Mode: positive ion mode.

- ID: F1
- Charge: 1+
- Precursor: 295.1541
mass_to_charge = 81.0704; h = 14; ion = C6H9+
mass_to_charge = 91.0546; h = 14; ion = C7H7+
mass_to_charge = 95.0859; h = 12; ion = C7H11+
mass_to_charge = 105.0702; h = 23; ion = C8H9+ (C8H14O5 lost)
mass_to_charge = 117.0700; h = 14; ion = C9H9+ (C7H14O5 lost)
mass_to_charge = 119.0856; h = 14; ion = C9H11+ (C7H12O5 lost)
mass_to_charge = 131.0855; h = 22; ion = C10H11+ (C6H12O5 lost)
mass_to_charge = 133.1011; h = 36
mass_to_charge = 142.0776; h = 17; ion = C11H10+•
mass_to_charge = 157.1010; h = 12; ion = C12H13+ (C4H10O5 lost)
mass_to_charge = 175.1116; h = 70; ion = C12H15O+ (C4H8O4 lost)
mass_to_charge = 235.1325; h = 100; ion = C14H19O3+ (C2H4O2 lost)
mass_to_charge = 236.1359; h = 20
mass_to_charge = 277.2163; h = 16
Annotation: Likely formula C16H22O5 ([M+H]+, ion C16H23O5+). Elutes at 3.9 min.

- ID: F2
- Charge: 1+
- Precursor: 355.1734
mass_to_charge = 91.0546; h = 13; ion = C7H7+
mass_to_charge = 105.0702; h = 18; ion = C8H9+
mass_to_charge = 117.0700; h = 19; ion = C9H9+
mass_to_charge = 119.0856; h = 10; ion = C9H11+
mass_to_charge = 129.0698; h = 8; ion = C10H9+
mass_to_charge = 131.0855; h = 17; ion = C10H11+
mass_to_charge = 133.1011; h = 26
mass_to_charge = 142.0777; h = 9
mass_to_charge = 157.1010; h = 10; ion = C12H13+ (C6H14O7 lost)
mass_to_charge = 175.1115; h = 56; ion = C12H15O+ (C6H12O6 lost)
mass_to_charge = 176.1150; h = 9
mass_to_charge = 235.1326; h = 100; ion = C14H19O3+ (C4H8O4 lost)
mass_to_charge = 236.1358; h = 21
mass_to_charge = 355.1708; h = 11
Annotation: Likely formula C18H26O7 ([M+H]+, ion C18H27O7+). Elutes at 3.9 min.

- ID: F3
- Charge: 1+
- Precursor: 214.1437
mass_to_charge = 81.0704; h = 5; ion = C6H9+ (C5H11NO3 lost)
mass_to_charge = 93.0703; h = 6; ion = C7H9+ (C4H11NO3 lost)
mass_to_charge = 95.0859; h = 12; ion = C7H11+ (C4H9NO3 lost)
mass_to_charge = 97.1015; h = 10; ion = C7H13+ (C4H7NO3 lost)
mass_to_charge = 107.0858; h = 16; ion = C8H11+ (C3H9NO3 lost)
mass_to_charge = 109.1014; h = 6; ion = C8H13+ (C3H7NO3 lost)
mass_to_charge = 125.0961; h = 18; ion = C8H13O+ (C3H7NO2 lost)
mass_to_charge = 135.0803; h = 8; ion = C9H11O+ (C2H9NO2 lost)
mass_to_charge = 153.0908; h = 8; ion = C9H13O2+ (C2H7NO lost)
mass_to_charge = 170.1173; h = 6; ion = C9H16NO2+ (C2H4O lost)
mass_to_charge = 189.1119; h = 9
mass_to_charge = 196.1330; h = 100; ion = C11H18NO2+ (H2O lost)
mass_to_charge = 197.1363; h = 15
mass_to_charge = 214.1435; h = 9; ion = C11H20NO3+ (precursor)
Annotation: Composition C11H20NO3+; not identified further. Elutes at 3.9 min.

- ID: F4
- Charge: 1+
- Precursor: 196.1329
mass_to_charge = 79.0548; h = 37; ion = C6H7+ (C5H11NO2 lost)
mass_to_charge = 81.0704; h = 50; ion = C6H9+ (C5H9NO2 lost)
mass_to_charge = 82.0657; h = 17; ion = C5H8N+ (C6H10O2 lost)
mass_to_charge = 91.0546; h = 21; ion = C7H7+ (C4H11NO2 lost)
mass_to_charge = 93.0703; h = 40; ion = C7H9+ (C4H9NO2 lost)
mass_to_charge = 95.0859; h = 40; ion = C7H11+ (C4H7NO2 lost)
mass_to_charge = 97.1016; h = 19; ion = C7H13+ (C4H5NO2 lost)
mass_to_charge = 107.0858; h = 55; ion = C8H11+ (C3H7NO2 lost)
mass_to_charge = 109.1014; h = 27; ion = C8H13+ (C3H5NO2 lost)
mass_to_charge = 125.0961; h = 30; ion = C8H13O+ (C3H5NO lost)
mass_to_charge = 133.1012; h = 24
mass_to_charge = 135.0803; h = 25; ion = C9H11O+ (C2H7NO lost)
mass_to_charge = 135.1168; h = 29; ion = C10H15+ (CH3NO2 lost)
mass_to_charge = 196.1331; h = 100; ion = C11H18NO2+ (precursor)
Annotation: Composition C11H18NO2+; not identified further. Elutes at 3.9 min.

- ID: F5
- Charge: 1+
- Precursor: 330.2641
mass_to_charge = 86.0969; h = 10; ion = C5H12N+
mass_to_charge = 95.0859; h = 100; ion = C7H11+
mass_to_charge = 96.0892; h = 9
mass_to_charge = 105.0701; h = 8; ion = C8H9+
mass_to_charge = 138.0912; h = 31; ion = C8H12NO+ (C10H24O3 lost)
mass_to_charge = 156.1018; h = 12; ion = C8H14NO2+ (C10H22O2 lost)
mass_to_charge = 172.1330; h = 8; ion = C9H18NO2+ (C9H18O2 lost)
mass_to_charge = 174.1123; h = 73; ion = C8H16NO3+ (C10H20O lost)
mass_to_charge = 175.1158; h = 8
mass_to_charge = 277.2162; h = 6; ion = C18H29O2+ (2 H2O + NH3 lost)
mass_to_charge = 312.1953; h = 29
mass_to_charge = 312.2514; h = 13
mass_to_charge = 313.1992; h = 8
mass_to_charge = 330.2632; h = 12; ion = C18H36NO4+ (precursor)
Annotation: Composition C18H36NO4+; not identified further. Elutes at 4.0 min.

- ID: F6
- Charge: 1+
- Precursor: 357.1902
mass_to_charge = 91.0546; h = 47; ion = C7H7+
mass_to_charge = 93.0703; h = 33; ion = C7H9+
mass_to_charge = 95.0859; h = 31; ion = C7H11+
mass_to_charge = 105.0702; h = 61; ion = C8H9+
mass_to_charge = 107.0858; h = 35; ion = C8H11+
mass_to_charge = 119.0856; h = 94; ion = C9H11+
mass_to_charge = 123.0805; h = 100; ion = C8H11O+
mass_to_charge = 133.1012; h = 34
mass_to_charge = 135.1167; h = 36; ion = C10H15+
mass_to_charge = 159.1167; h = 62; ion = C12H15+ (C6H14O7 lost)
mass_to_charge = 177.1272; h = 64; ion = C12H17O+ (C6H12O6 lost)
mass_to_charge = 183.1014; h = 60; ion = C10H15O3+ (C8H14O4 lost)
mass_to_charge = 230.1749; h = 43
mass_to_charge = 237.1483; h = 38; ion = C14H21O3+ (C4H8O4 lost)
Annotation: Likely formula C18H28O7 ([M+H]+, ion C18H29O7+). Elutes at 4.0 min.

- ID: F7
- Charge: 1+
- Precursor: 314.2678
mass_to_charge = 81.0704; h = 13; ion = C6H9+
mass_to_charge = 83.0860; h = 7; ion = C6H11+
mass_to_charge = 86.0969; h = 8
mass_to_charge = 93.0702; h = 11; ion = C7H9+
mass_to_charge = 95.0859; h = 14; ion = C7H11+
mass_to_charge = 100.1124; h = 100
mass_to_charge = 101.1156; h = 7
mass_to_charge = 107.0857; h = 10; ion = C8H11+
mass_to_charge = 109.1014; h = 8; ion = C8H13+
mass_to_charge = 114.1278; h = 15
mass_to_charge = 121.1012; h = 9
mass_to_charge = 135.1167; h = 9; ion = C10H15+ (C8H21NO3 lost)
mass_to_charge = 279.2317; h = 14; ion = C18H31O2+ (H2O + NH3 lost)
mass_to_charge = 314.2678; h = 31; ion = C18H36NO3+ (precursor)
Annotation: Composition C18H36NO3+; not identified further. Elutes at 4.0 min.

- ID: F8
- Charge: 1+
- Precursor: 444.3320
mass_to_charge = 86.0969; h = 100; ion = C5H12N+
mass_to_charge = 87.1001; h = 6
mass_to_charge = 93.0703; h = 2; ion = C7H9+
mass_to_charge = 119.0856; h = 2
mass_to_charge = 132.1019; h = 53; ion = C6H14NO2+
mass_to_charge = 133.1057; h = 4
mass_to_charge = 158.1174; h = 3
mass_to_charge = 273.1665; h = 6
mass_to_charge = 277.2157; h = 8
mass_to_charge = 278.2192; h = 2
mass_to_charge = 295.2265; h = 3; ion = C18H31O3+ (C6H15NO3 lost)
mass_to_charge = 345.1878; h = 17
mass_to_charge = 408.3106; h = 3
mass_to_charge = 426.3217; h = 4; ion = C24H44NO5+ (H2O lost)
Annotation: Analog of 3-hydroxyhexadecanoyl leucine (CCCCCCCCCCCCCC(O)CC(=O)NC(CC(C)C)C(=O)O); mass difference +58.0055, +C2H2O2. That gives C24H45NO6 ([M+H]+). The scaffold is a hypothesis. Elutes at 4.0 min.

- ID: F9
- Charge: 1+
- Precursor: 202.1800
mass_to_charge = 156.1745; h = 12; ion = C10H22N+ (CH2O2 lost)
mass_to_charge = 174.1850; h = 100; ion = C10H24NO+ (CO lost)
mass_to_charge = 175.1885; h = 13
mass_to_charge = 184.1694; h = 38; ion = C11H22NO+ (H2O lost)
mass_to_charge = 185.1727; h = 6
mass_to_charge = 202.1798; h = 67; ion = C11H24NO2+ (precursor)
Annotation: Likely formula C11H23NO2 ([M+H]+, ion C11H24NO2+). Elutes at 4.0 min.
Structure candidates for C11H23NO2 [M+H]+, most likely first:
  CCCCCCCCN(C=O)CCO (in silico), p=18%
  none of these, p=82%

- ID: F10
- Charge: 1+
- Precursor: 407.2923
mass_to_charge = 81.0704; h = 29; ion = C6H9+
mass_to_charge = 83.0860; h = 13; ion = C6H11+
mass_to_charge = 95.0859; h = 32; ion = C7H11+
mass_to_charge = 101.0600; h = 43; ion = C5H9O2+
mass_to_charge = 109.1014; h = 20; ion = C8H13+
mass_to_charge = 114.0664; h = 17
mass_to_charge = 121.0648; h = 13; ion = C8H9O+
mass_to_charge = 121.1012; h = 13
mass_to_charge = 126.0220; h = 100; ion = C2H8NO3S+
mass_to_charge = 220.1693; h = 19; ion = C14H22NO+ (C6H21NO3S lost)
mass_to_charge = 279.2314; h = 24; ion = C18H31O2+ (C2H12N2O2S lost)
mass_to_charge = 282.2784; h = 45; ion = C18H36NO+ (C2H7NO3S lost)
mass_to_charge = 390.2682; h = 15; ion = C20H40NO4S+ (NH3 lost)
mass_to_charge = 407.2934; h = 68; ion = C20H43N2O4S+ (precursor)
Annotation: Formula only (level 4): ion C20H43N2O4S+; adduct uncertain. Elutes at 4.0 min.

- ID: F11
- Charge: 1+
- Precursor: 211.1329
mass_to_charge = 79.0548; h = 26; ion = C6H7+ (C6H12O3 lost)
mass_to_charge = 81.0340; h = 100; ion = C5H5O+ (C7H14O2 lost)
mass_to_charge = 81.0704; h = 42; ion = C6H9+ (C6H10O3 lost)
mass_to_charge = 83.0496; h = 59; ion = C5H7O+ (C7H12O2 lost)
mass_to_charge = 83.0860; h = 49; ion = C6H11+ (C6H8O3 lost)
mass_to_charge = 91.0546; h = 30; ion = C7H7+ (C5H12O3 lost)
mass_to_charge = 93.0703; h = 28; ion = C7H9+ (C5H10O3 lost)
mass_to_charge = 95.0495; h = 40; ion = C6H7O+ (C6H12O2 lost)
mass_to_charge = 95.0859; h = 25; ion = C7H11+ (C5H8O3 lost)
mass_to_charge = 119.0856; h = 25; ion = C9H11+ (C3H8O3 lost)
mass_to_charge = 157.1010; h = 27; ion = C12H13+ (3 H2O lost)
mass_to_charge = 175.1115; h = 30; ion = C12H15O+ (2 H2O lost)
mass_to_charge = 193.1221; h = 74; ion = C12H17O2+ (H2O lost)
mass_to_charge = 211.1322; h = 34; ion = C12H19O3+ (precursor)
Annotation: Composition C12H19O3+; not identified further. Elutes at 4.0 min.

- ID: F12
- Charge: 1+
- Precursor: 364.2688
mass_to_charge = 81.0704; h = 30; ion = C6H9+
mass_to_charge = 83.0860; h = 23; ion = C6H11+
mass_to_charge = 93.0702; h = 26; ion = C7H9+
mass_to_charge = 95.0859; h = 19; ion = C7H11+
mass_to_charge = 97.1015; h = 54; ion = C7H13+
mass_to_charge = 107.0857; h = 29; ion = C8H11+
mass_to_charge = 109.1014; h = 28; ion = C8H13+
mass_to_charge = 125.0961; h = 69; ion = C8H13O+
mass_to_charge = 149.1323; h = 20; ion = C11H17+
mass_to_charge = 171.1015; h = 19; ion = C9H15O3+ (C9H23NO3 lost)
mass_to_charge = 173.1172; h = 37; ion = C9H17O3+ (C9H21NO3 lost)
mass_to_charge = 189.1118; h = 100; ion = C9H17O4+ (C9H21NO2 lost)
mass_to_charge = 277.2156; h = 69
mass_to_charge = 278.2191; h = 18
Annotation: Likely formula C18H34O6 ([M+NH4]+, ion C18H38NO6+). Elutes at 4.0 min.

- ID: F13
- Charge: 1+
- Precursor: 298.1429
mass_to_charge = 79.0548; h = 3
mass_to_charge = 81.0704; h = 6; ion = C6H9+
mass_to_charge = 91.0546; h = 5; ion = C7H7+
mass_to_charge = 93.0703; h = 5; ion = C7H9+
mass_to_charge = 95.0859; h = 5; ion = C7H11+
mass_to_charge = 97.0652; h = 4
mass_to_charge = 105.0702; h = 33; ion = C8H9+ (C10H11NO3 lost)
mass_to_charge = 106.0735; h = 3
mass_to_charge = 107.0858; h = 4
mass_to_charge = 119.0857; h = 5; ion = C9H11+ (C9H9NO3 lost)
mass_to_charge = 120.0809; h = 100; ion = C8H10N+ (C10H10O3 lost)
mass_to_charge = 121.0842; h = 10
mass_to_charge = 166.0861; h = 66; ion = C9H12NO2+ (C9H8O lost)
mass_to_charge = 167.0896; h = 7
Annotation: Likely formula C18H19NO3 ([M+H]+, ion C18H20NO3+). Likely class: Carboxylic acids and derivatives. Elutes at 4.0 min.

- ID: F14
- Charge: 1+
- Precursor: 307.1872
mass_to_charge = 81.0704; h = 13; ion = C6H9+
mass_to_charge = 93.0703; h = 9; ion = C7H9+
mass_to_charge = 95.0859; h = 8; ion = C7H11+
mass_to_charge = 105.0702; h = 9; ion = C8H9+
mass_to_charge = 107.0494; h = 31; ion = C7H7O+
mass_to_charge = 107.0858; h = 8; ion = C8H11+
mass_to_charge = 109.0650; h = 8; ion = C7H9O+ (C9H19NaO3 lost)
mass_to_charge = 109.1014; h = 7; ion = C8H13+ (C8H15NaO4 lost)
mass_to_charge = 121.0649; h = 12; ion = C8H9O+ (C8H19NaO3 lost)
mass_to_charge = 121.1014; h = 7
mass_to_charge = 273.1843; h = 9
mass_to_charge = 289.1777; h = 17; ion = C16H26NaO3+ (H2O lost)
mass_to_charge = 291.1949; h = 19
mass_to_charge = 307.1876; h = 100; ion = C16H28NaO4+ (precursor)
Annotation: Likely formula C16H28O4 ([M+Na]+, ion C16H28NaO4+). Elutes at 4.0 min.

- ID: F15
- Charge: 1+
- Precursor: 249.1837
mass_to_charge = 79.0547; h = 40; ion = C6H7+ (C10H18O2 lost)
mass_to_charge = 81.0704; h = 100; ion = C6H9+ (C10H16O2 lost)
mass_to_charge = 93.0703; h = 66; ion = C7H9+ (C9H16O2 lost)
mass_to_charge = 95.0859; h = 83; ion = C7H11+ (C9H14O2 lost)
mass_to_charge = 105.0701; h = 45; ion = C8H9+ (C8H16O2 lost)
mass_to_charge = 107.0858; h = 68; ion = C8H11+ (C8H14O2 lost)
mass_to_charge = 109.1014; h = 50; ion = C8H13+ (C8H12O2 lost)
mass_to_charge = 121.1013; h = 79
mass_to_charge = 135.1167; h = 56; ion = C10H15+ (C6H10O2 lost)
mass_to_charge = 145.1010; h = 47; ion = C11H13+ (C5H12O2 lost)
mass_to_charge = 149.0959; h = 39; ion = C10H13O+ (C6H12O lost)
mass_to_charge = 163.1115; h = 82; ion = C11H15O+ (C5H10O lost)
mass_to_charge = 231.1740; h = 39; ion = C16H23O+ (H2O lost)
mass_to_charge = 249.1844; h = 75; ion = C16H25O2+ (precursor)
Annotation: Composition C16H25O2+; not identified further. Elutes at 4.0 min.

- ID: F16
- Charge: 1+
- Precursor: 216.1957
mass_to_charge = 87.0445; h = 8; ion = C4H7O2+ (C8H19N lost)
mass_to_charge = 156.1745; h = 14; ion = C10H22N+ (C2H4O2 lost)
mass_to_charge = 174.1851; h = 100; ion = C10H24NO+ (C2H2O lost)
mass_to_charge = 175.1885; h = 13
mass_to_charge = 198.1850; h = 12; ion = C12H24NO+ (H2O lost)
mass_to_charge = 199.1885; h = 2
mass_to_charge = 216.1956; h = 29; ion = C12H26NO2+ (precursor)
Annotation: Likely formula C12H25NO2 ([M+H]+, ion C12H26NO2+). Likely class: Carboxylic acids and derivatives. Elutes at 4.1 min.
Structure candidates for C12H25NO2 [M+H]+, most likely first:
  CCCCCCCCN(CCO)C(C)=O (in silico), p=20%
  none of these, p=80%

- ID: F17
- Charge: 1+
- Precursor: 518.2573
mass_to_charge = 89.0602; h = 39; ion = C4H9O2+
mass_to_charge = 95.0495; h = 47; ion = C6H7O+
mass_to_charge = 110.0365; h = 19; ion = C6H6O2+•
mass_to_charge = 117.0700; h = 64; ion = C9H9+
mass_to_charge = 131.0855; h = 22; ion = C10H11+
mass_to_charge = 133.0859; h = 23
mass_to_charge = 143.0854; h = 60; ion = C11H11+
mass_to_charge = 159.1166; h = 25; ion = C12H15+
mass_to_charge = 183.1166; h = 24; ion = C14H15+
mass_to_charge = 193.0494; h = 27; ion = C10H9O4+
mass_to_charge = 201.1272; h = 100; ion = C14H17O+
mass_to_charge = 202.1305; h = 18
mass_to_charge = 261.1481; h = 20; ion = C16H21O3+
mass_to_charge = 321.1689; h = 18; ion = C18H25O5+ (C6H15NO6 lost)
Annotation: Likely formula C24H36O11 ([M+NH4]+, ion C24H40NO11+). Elutes at 4.1 min.

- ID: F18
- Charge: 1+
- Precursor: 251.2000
mass_to_charge = 79.0548; h = 23; ion = C6H7+ (C10H20O2 lost)
mass_to_charge = 81.0704; h = 100; ion = C6H9+ (C10H18O2 lost)
mass_to_charge = 93.0703; h = 51; ion = C7H9+ (C9H18O2 lost)
mass_to_charge = 95.0608; h = 28
mass_to_charge = 95.0859; h = 98; ion = C7H11+ (C9H16O2 lost)
mass_to_charge = 105.0702; h = 28; ion = C8H9+ (C8H18O2 lost)
mass_to_charge = 107.0858; h = 42; ion = C8H11+ (C8H16O2 lost)
mass_to_charge = 109.1014; h = 86; ion = C8H13+ (C8H14O2 lost)
mass_to_charge = 121.1013; h = 50
mass_to_charge = 123.1169; h = 36; ion = C9H15+ (C7H12O2 lost)
mass_to_charge = 133.1011; h = 28
mass_to_charge = 135.1185; h = 34
mass_to_charge = 149.0960; h = 24; ion = C10H13O+ (C6H14O lost)
mass_to_charge = 251.2005; h = 78; ion = C16H27O2+ (precursor)
Annotation: Composition C16H27O2+; not identified further. Likely class: Fatty Acyls. Elutes at 4.1 min.

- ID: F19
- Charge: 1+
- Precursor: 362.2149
mass_to_charge = 79.0555; h = 17
mass_to_charge = 81.0704; h = 55; ion = C6H9+
mass_to_charge = 93.0703; h = 34; ion = C7H9+
mass_to_charge = 95.0859; h = 52; ion = C7H11+
mass_to_charge = 105.0702; h = 31; ion = C8H9+
mass_to_charge = 107.0858; h = 48; ion = C8H11+
mass_to_charge = 109.1014; h = 34; ion = C8H13+
mass_to_charge = 121.1013; h = 29
mass_to_charge = 123.1169; h = 21; ion = C9H15+
mass_to_charge = 147.1167; h = 41; ion = C11H15+
mass_to_charge = 149.1344; h = 21
mass_to_charge = 165.1272; h = 70; ion = C11H17O+ (C6H15NO6 lost)
mass_to_charge = 225.1481; h = 100; ion = C13H21O3+ (C4H11NO4 lost)
mass_to_charge = 226.1516; h = 20
Annotation: Likely formula C17H28O7 ([M+NH4]+, ion C17H32NO7+). Likely class: Carboxylic acids and derivatives. Elutes at 4.1 min.

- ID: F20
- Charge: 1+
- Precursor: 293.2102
mass_to_charge = 81.0704; h = 62; ion = C6H9+
mass_to_charge = 93.0702; h = 54; ion = C7H9+
mass_to_charge = 95.0859; h = 76; ion = C7H11+ (C11H18O3 lost)
mass_to_charge = 99.0807; h = 38; ion = C6H11O+ (C12H18O2 lost)
mass_to_charge = 105.0701; h = 38; ion = C8H9+ (C10H20O3 lost)
mass_to_charge = 107.0857; h = 52; ion = C8H11+ (C10H18O3 lost)
mass_to_charge = 109.1014; h = 48; ion = C8H13+ (C10H16O3 lost)
mass_to_charge = 119.0856; h = 39; ion = C9H11+ (C9H18O3 lost)
mass_to_charge = 121.1012; h = 42
mass_to_charge = 133.1011; h = 42
mass_to_charge = 151.1116; h = 100; ion = C10H15O+ (C8H14O2 lost)
mass_to_charge = 275.2001; h = 69; ion = C18H27O2+ (H2O lost)
mass_to_charge = 277.2151; h = 100
mass_to_charge = 293.2102; h = 79; ion = C18H29O3+ (precursor)
Annotation: Composition C18H29O3+; not identified further. Likely class: Fatty Acyls. Elutes at 4.2 min.

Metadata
Organism or sample type: Homo sapiens
MS platform: Q Exactive
Preparation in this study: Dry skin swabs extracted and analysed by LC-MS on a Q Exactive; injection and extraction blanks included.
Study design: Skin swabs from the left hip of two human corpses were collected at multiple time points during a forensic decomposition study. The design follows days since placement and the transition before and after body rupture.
Clinical group: post rupture
Time: 12 days since placement
Material: skin swab, left hip (dry swab)
Study: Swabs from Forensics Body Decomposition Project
Tags: Corpse, Swab, Decomposition
